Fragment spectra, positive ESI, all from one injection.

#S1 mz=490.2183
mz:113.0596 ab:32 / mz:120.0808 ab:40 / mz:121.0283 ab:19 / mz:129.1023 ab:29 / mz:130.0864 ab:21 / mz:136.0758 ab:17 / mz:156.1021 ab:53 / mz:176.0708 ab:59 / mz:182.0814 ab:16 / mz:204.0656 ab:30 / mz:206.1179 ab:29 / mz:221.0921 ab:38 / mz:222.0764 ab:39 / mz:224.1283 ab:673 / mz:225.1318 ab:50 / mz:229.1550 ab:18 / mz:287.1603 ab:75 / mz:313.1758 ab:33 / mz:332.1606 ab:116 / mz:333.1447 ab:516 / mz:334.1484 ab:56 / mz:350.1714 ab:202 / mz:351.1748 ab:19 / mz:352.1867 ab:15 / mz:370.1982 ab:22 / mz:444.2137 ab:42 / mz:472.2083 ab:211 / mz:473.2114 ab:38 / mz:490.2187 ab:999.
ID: Likely formula C24H31N3O8 ([M+H]+, ion C24H32N3O8+). Likely class: Carboxylic acids and derivatives. Retention 4.7 min.
Peak assignments: 113.0596: C6H9O2+ | 156.1021: C8H14NO2+ | 176.0708: C10H10NO2+ | 204.0656: C11H10NO3+ | 206.1179: C12H16NO2+ | 221.0921: C11H13N2O3+ | 222.0764: C11H12NO4+ | 224.1283: C12H18NO3+ | 287.1603: C13H23N2O5+ | 313.1758: C15H25N2O5+ | 332.1606: C17H22N3O4+ | 333.1447: C17H21N2O5+ | 350.1714: C17H24N3O5+ | 444.2137: C23H30N3O6+ loss of CH2O2 | 472.2083: C24H30N3O7+ loss of H2O | 490.2187: C24H32N3O8+ (precursor)

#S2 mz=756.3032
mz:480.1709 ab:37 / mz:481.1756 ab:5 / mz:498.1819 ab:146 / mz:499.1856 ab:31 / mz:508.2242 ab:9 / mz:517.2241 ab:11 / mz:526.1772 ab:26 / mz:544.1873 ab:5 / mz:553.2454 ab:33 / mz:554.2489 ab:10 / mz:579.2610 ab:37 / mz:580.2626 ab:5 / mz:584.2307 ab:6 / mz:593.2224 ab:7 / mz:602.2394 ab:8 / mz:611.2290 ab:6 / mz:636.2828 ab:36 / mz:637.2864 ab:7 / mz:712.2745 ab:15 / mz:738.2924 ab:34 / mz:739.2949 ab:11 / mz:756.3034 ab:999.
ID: Best formula C35H42FN7O11 as [M+H]+; not identified further. Retention 4.8 min.
Peak assignments: 526.1772: C21H28N5O11+ | 712.2745: C33H39FN7O10+ loss of C2H4O | 738.2924: C35H41FN7O10+ loss of H2O | 756.3034: C35H43FN7O11+ (precursor)

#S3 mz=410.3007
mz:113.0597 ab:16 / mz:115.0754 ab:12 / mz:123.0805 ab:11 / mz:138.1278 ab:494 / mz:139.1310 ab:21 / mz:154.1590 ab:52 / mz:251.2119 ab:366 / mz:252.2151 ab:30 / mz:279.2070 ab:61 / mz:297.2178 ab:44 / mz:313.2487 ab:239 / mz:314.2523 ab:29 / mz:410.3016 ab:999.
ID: Likely formula C22H39N3O4 ([M+H]+, ion C22H40N3O4+). Likely class: Carboxylic acids and derivatives. Retention 5.0 min.
Peak assignments: 138.1278: C9H16N+ | 154.1590: C10H20N+ | 251.2119: C15H27N2O+ | 279.2070: C16H27N2O2+ | 297.2178: C16H29N2O3+ | 313.2487: C17H33N2O3+ loss of C5H7NO | 410.3016: C22H40N3O4+ (precursor)

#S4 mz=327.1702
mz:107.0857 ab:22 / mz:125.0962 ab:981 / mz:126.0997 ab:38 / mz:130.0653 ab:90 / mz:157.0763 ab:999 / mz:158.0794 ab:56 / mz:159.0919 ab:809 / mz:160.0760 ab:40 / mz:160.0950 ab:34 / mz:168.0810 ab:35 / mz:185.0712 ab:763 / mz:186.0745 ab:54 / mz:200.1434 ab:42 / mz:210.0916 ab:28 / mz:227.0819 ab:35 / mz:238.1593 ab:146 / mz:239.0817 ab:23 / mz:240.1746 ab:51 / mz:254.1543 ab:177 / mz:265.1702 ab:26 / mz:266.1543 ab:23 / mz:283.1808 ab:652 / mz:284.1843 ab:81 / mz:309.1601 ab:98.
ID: Likely formula C19H22N2O3 ([M+H]+, ion C19H23N2O3+). Retention 5.6 min.
Peak assignments: 125.0962: C8H13O+ | 130.0653: C9H8N+ | 157.0763: C10H9N2+ | 159.0919: C10H11N2+ | 185.0712: C11H9N2O+ | 200.1434: C14H18N+ | 238.1593: C17H20N+ loss of C2H3NO3 | 240.1746: C17H22N+ loss of C2HNO3 | 254.1543: C17H20NO+ loss of C2H3NO2 | 283.1808: C18H23N2O+ loss of CO2 | 309.1601: C19H21N2O2+ loss of H2O

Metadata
Organism or sample type: Mycolicibacterium sp. BK557
Instrument: Q Exactive
Extract: methanol-water (1:1)
Medium: R2A
Strain: Mycolicibacterium sp. BK557
Material: culture supernatant
Method: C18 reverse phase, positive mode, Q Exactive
Dataset: Populus trees 153 microbial isolates
